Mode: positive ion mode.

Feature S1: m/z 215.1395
69.070;16 [C5H9+ (C5H10N2O3 lost)]|70.065;20 [C4H8N+ (C6H11NO3 lost)]|72.081;27 [C4H10N+ (C6H9NO3 lost)]|84.045;30 [C4H6NO+ (C6H13NO2 lost)]|84.081;43 [C5H10N+ (C5H9NO3 lost)]|86.097;100 [C5H12N+ (C5H7NO3 lost)]|129.066;30 [C5H9N2O2+ (C5H10O lost)]|144.081;26 [C10H10N+ (H9NO3 lost)]|157.026;24|169.076;84|170.060;29|170.118;33 [C9H16NO2+ (CH3NO lost)]|187.144;31 [C9H19N2O2+ (CO lost)]|215.140;20 [C10H19N2O3+ (precursor)]
Which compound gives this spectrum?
The ion is C10H19N2O3+. Retention 1.5 min.

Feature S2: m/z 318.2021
70.065;16 [C4H8N+]|72.081;28 [C4H10N+]|84.081;20 [C5H10N+]|86.097;68 [C5H12N+]|87.055;14 [C3H7N2O+]|110.071;16 [C5H8N3+]|120.081;14 [C8H10N+ (C6H18N2O5 lost)]|129.102;18 [C6H13N2O+ (C8H15NO4 lost)]|147.113;8 [C6H15N2O2+ (C8H13NO3 lost)]|159.113;22 [C7H15N2O2+ (C7H13NO3 lost)]|173.129;100 [C8H17N2O2+ (C6H11NO3 lost)]|259.119;8|277.129;48|302.126;24
Annotation?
Likely formula C14H27N3O5 ([M+H]+, ion C14H28N3O5+). Likely class: Carboxylic acids and derivatives. Retention 1.6 min.
Structure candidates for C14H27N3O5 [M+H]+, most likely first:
- Ser-Leu-Val, CC(C)CC(NC(=O)C(N)CO)C(=O)NC(C(=O)O)C(C)C (7%)
- Ser-Ile-Val, CCC(C)C(NC(=O)C(N)CO)C(=O)NC(C(=O)O)C(C)C (4%)
- Leu-Ser-Val, CC(C)CC(N)C(=O)NC(CO)C(=O)NC(C(=O)O)C(C)C (3%)
- other (86%)

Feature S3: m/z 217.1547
52.010;3|52.941;4|70.065;28 [C4H8N+ (C6H13NO3 lost)]|84.045;9 [C4H6NO+ (C6H15NO2 lost)]|86.097;78 [C5H12N+ (C5H9NO3 lost)]|146.118;100 [C7H16NO2+ (C3H5NO lost)]|157.026;31|157.134;7 [C8H17N2O+ (C2H4O2 lost)]|194.944;24
Which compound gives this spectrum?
Likely formula C10H20N2O3 ([M+H]+, ion C10H21N2O3+). Likely class: Carboxylic acids and derivatives. Retention 1.8 min.

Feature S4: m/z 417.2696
70.066;9 [C4H8N+]|72.081;59 [C4H10N+]|84.081;8 [C5H10N+]|86.097;100 [C5H12N+]|101.071;7 [C4H9N2O+]|129.102;10 [C6H13N2O+]|143.118;13 [C7H15N2O+]|171.113;10 [C8H15N2O2+]|171.149;21 [C9H19N2O+]|173.129;11 [C8H17N2O2+]|175.119;9 [C6H15N4O2+]|199.144;17 [C10H19N2O2+]|219.134;18 [C9H19N2O4+ (C10H18N2O2 lost)]|247.130;7 [C10H19N2O5+ (C9H18N2O lost)]
Identity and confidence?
Likely formula C19H36N4O6 ([M+H]+, ion C19H37N4O6+). Likely class: Polypeptides. Retention 1.5 min.
Structure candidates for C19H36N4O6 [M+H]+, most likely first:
- CCC(C)C(NC(=O)C(NC(=O)C(N)C(C)C)C(C)C)C(=O)NC(CO)C(=O)O (in silico) (8%)
- CC(C)CC(NC(=O)C(NC(=O)C(N)C(C)C)C(C)C)C(=O)NC(CO)C(=O)O (in silico) (3%)
- other (89%)

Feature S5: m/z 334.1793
70.065;10 [C4H8N+]|72.081;5 [C4H10N+]|84.081;6 [C5H10N+]|86.097;94 [C5H12N+]|104.053;7 [C4H10NS+]|110.071;7 [C5H8N3+]|120.081;9 [C8H10N+]|150.059;16 [C5H12NO2S+ (C9H16N2O2 lost)]|157.134;100 [C8H17N2O+ (C6H11NO3S lost)]|158.137;6|185.129;21 [C9H17N2O2+ (C5H11NO2S lost)]|188.071;3
What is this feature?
Likely formula C14H27N3O4S ([M+H]+, ion C14H28N3O4S+). Retention 1.7 min.
Structure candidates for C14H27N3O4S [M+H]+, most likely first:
- Ala-Ile-Met, CCC(C)C(NC(=O)C(C)N)C(=O)NC(CCSC)C(=O)O (30%)
- Ala-Leu-Met, CSCCC(NC(=O)C(CC(C)C)NC(=O)C(C)N)C(=O)O (8%)
- other (62%)

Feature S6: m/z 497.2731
70.066;10 [C4H8N+]|72.081;27 [C4H10N+]|86.097;18 [C5H12N+]|110.071;100 [C5H8N3+]|136.076;22 [C8H10NO+]|138.067;7 [C6H8N3O+]|164.119;22 [C9H14N3+]|192.113;5 [C10H14N3O+]|201.123;7 [C9H17N2O3+]|209.140;94 [C10H17N4O+]|229.119;6|237.135;47 [C11H17N4O2+]|348.167;7 [C16H22N5O4+ (C6H15NO3 lost)]|497.267;8 [C22H37N6O7+ (precursor)]
What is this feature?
Likely formula C22H36N6O7 ([M+H]+, ion C22H37N6O7+). Likely class: Polypeptides. Retention 1.7 min.
Structure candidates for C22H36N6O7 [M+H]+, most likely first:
- CCC(C)C(NC(=O)C(CCC(=O)O)NC(=O)C(NC(=O)C(N)Cc1cnc[nH]1)C(C)C)C(=O)O (in silico) (9%)
- CC(C)CC(NC(=O)C(CCC(=O)O)NC(=O)C(NC(=O)C(N)Cc1cnc[nH]1)C(C)C)C(=O)O (in silico) (6%)
- other (85%)

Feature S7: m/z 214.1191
70.066;22 [C4H8N+ (C5H8N2O3 lost)]|72.081;100 [C4H10N+ (C5H6N2O3 lost)]|74.060;4 [C3H8NO+ (C6H8N2O2 lost)]|84.960;4|86.097;54 [C5H12N+ (C4H4N2O3 lost)]|87.055;14 [C3H7N2O+ (C6H9NO2 lost)]|101.071;8 [C4H9N2O+ (C5H7NO2 lost)]|124.076;4|127.087;29 [C6H11N2O+ (C3H5NO2 lost)]|141.102;24 [C7H13N2O+ (C2H3NO2 lost)]|169.076;4|169.098;12 [C8H13N2O2+ (CH3NO lost)]|186.124;22 [C8H16N3O2+ (CO lost)]|187.144;14
What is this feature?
The ion is C9H16N3O3+. Likely class: Carboxylic acids and derivatives. Retention 1.9 min.
Structure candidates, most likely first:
- Asn-Val, CC(C)C(NC(=O)C(N)CC(N)=O)C(=O)O as [M+H-H2O]+ (14%)
- 2-[(2S,5S)-3,6-dioxo-5-propan-2-ylpiperazin-2-yl]acetamide, CC(C)C1NC(=O)C(CC(N)=O)NC1=O as [M+H]+ (in silico) (7%)
- other (79%)

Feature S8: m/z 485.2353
70.066;41 [C4H8N+]|72.081;24 [C4H10N+]|84.045;9 [C4H6NO+]|84.081;41 [C5H10N+]|86.097;54 [C5H12N+]|110.072;81 [C5H8N3+]|129.102;11 [C6H13N2O+]|156.077;100 [C6H10N3O2+]|189.088;11|217.083;13|267.108;7|269.161;8|354.143;8|355.159;9 [C10H23N6O8+ (C10H10 lost)]
Annotation?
Likely formula C20H32N6O8 ([M+H]+, ion C20H33N6O8+). Likely class: Polypeptides. Retention 1.8 min.
Structure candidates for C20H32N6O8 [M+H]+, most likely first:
- CC(C)CC(NC(=O)C(CCC(=O)O)NC(=O)C(N)CO)C(=O)NC(Cc1cnc[nH]1)C(=O)O (in silico) (9%)
- CCC(C)C(NC(=O)C(CCC(=O)O)NC(=O)C(N)CO)C(=O)NC(Cc1cnc[nH]1)C(=O)O (in silico) (8%)
- other (83%)

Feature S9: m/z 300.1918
70.066;46 [C4H8N+]|72.081;33 [C4H10N+]|84.045;12 [C4H6NO+]|84.081;20 [C5H10N+]|86.097;100 [C5H12N+]|101.071;4|116.071;31 [C5H10NO2+ (C9H16N2O2 lost)]|129.103;15 [C6H13N2O+ (C8H13NO3 lost)]|141.102;5 [C7H13N2O+ (C7H13NO3 lost)]|147.113;4|157.133;11 [C8H17N2O+ (C6H9NO3 lost)]|169.097;9 [C8H13N2O2+ (C6H13NO2 lost)]|173.128;8 [C8H17N2O2+ (C6H9NO2 lost)]|185.165;3
Which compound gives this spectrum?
Likely formula C14H25N3O4 ([M+H]+, ion C14H26N3O4+). Retention 1.5 min.
Structure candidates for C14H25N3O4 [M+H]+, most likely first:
- Ala-Ile-Pro, CCC(C)C(NC(=O)C(C)N)C(=O)N1CCCC1C(=O)O (18%)
- Ile-Ala-Pro, CCC(C)C(N)C(=O)NC(C)C(=O)N1CCCC1C(=O)O (7%)
- Leu-Ala-Pro, CC(C)CC(N)C(=O)NC(C)C(=O)N1CCCC1C(=O)O (6%)
- other (69%)

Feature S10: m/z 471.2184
70.065;43 [C4H8N+]|72.081;4 [C4H10N+]|84.081;8 [C5H10N+]|86.097;62 [C5H12N+]|110.071;92 [C5H8N3+]|129.102;8 [C6H13N2O+]|136.076;5 [C8H10NO+]|153.978;4|156.077;100 [C6H10N3O2+]|203.067;7|269.161;22 [C12H21N4O3+]|294.907;5|330.290;5|471.225;10 [C19H31N6O8+ (precursor)]
Best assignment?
Likely formula C19H30N6O8 ([M+H]+, ion C19H31N6O8+). Likely class: Polypeptides. Retention 1.6 min.
Structure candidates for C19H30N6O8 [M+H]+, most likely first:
- CC(C)CC(NC(=O)C(CC(=O)O)NC(=O)C(N)CO)C(=O)NC(Cc1cnc[nH]1)C(=O)O (in silico) (5%)
- CCC(C)C(NC(=O)C(CC(=O)O)NC(=O)C(N)CO)C(=O)NC(Cc1cnc[nH]1)C(=O)O (in silico) (5%)
- other (90%)

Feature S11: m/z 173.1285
60.045;40 [C2H6NO+ (C6H11NO lost)]|69.070;12 [C5H9+ (C3H8N2O2 lost)]|70.029;6 [C3H4NO+ (C5H13NO lost)]|70.065;8 [C4H8N+ (C4H9NO2 lost)]|86.097;100 [C5H12N+ (C3H5NO2 lost)]|87.055;56 [C3H7N2O+ (C5H10O lost)]|87.100;3|101.071;7 [C4H9N2O+ (C4H8O lost)]|105.066;6 [C3H9N2O2+ (C5H8 lost)]|110.096;10 [C7H12N+ (CH5NO2 lost)]|128.107;71 [C7H14NO+ (CH3NO lost)]|148.977;3|149.941;3|173.129;32 [C8H17N2O2+ (precursor)]
Best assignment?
The ion is C8H17N2O2+. Likely class: Carboxylic acids and derivatives. Retention 1.7 min.

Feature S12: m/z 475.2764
70.065;6 [C4H8N+]|72.081;18 [C4H10N+]|74.060;14 [C3H8NO+]|86.097;100 [C5H12N+]|102.055;6 [C4H8NO2+]|120.081;8 [C8H10N+]|130.050;6 [C5H8NO3+]|148.061;23 [C5H10NO4+]|199.181;26 [C11H23N2O+]|215.140;8 [C10H19N2O3+]|227.175;15 [C12H23N2O2+]|231.098;13 [C9H15N2O5+]|249.108;45 [C9H17N2O6+]|344.182;7 [C15H26N3O6+ (C6H13NO2 lost)]
Annotation?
Likely formula C21H38N4O8 ([M+H]+, ion C21H39N4O8+). Retention 1.7 min.
Structure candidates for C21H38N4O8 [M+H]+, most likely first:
- CCC(C)C(N)C(=O)NC(CC(C)C)C(=O)NC(C(=O)NC(CCC(=O)O)C(=O)O)C(C)O (14%)
- CCC(C)C(N)C(=O)NC(C(=O)NC(C(=O)NC(CCC(=O)O)C(=O)O)C(C)O)C(C)CC (in silico) (8%)
- CCC(C)C(NC(=O)C(N)CC(C)C)C(=O)NC(C(=O)NC(CCC(=O)O)C(=O)O)C(C)O (in silico) (3%)
- other (75%)

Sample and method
Species: Mus musculus
Mass spectrometer: Q Exactive
Preparation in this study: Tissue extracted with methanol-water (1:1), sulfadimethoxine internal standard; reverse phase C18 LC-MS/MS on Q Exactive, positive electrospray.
Extract: methanol-water (1:1)
Method: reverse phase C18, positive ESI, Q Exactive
Dataset: ABX 3D Mouse Plates 1-16
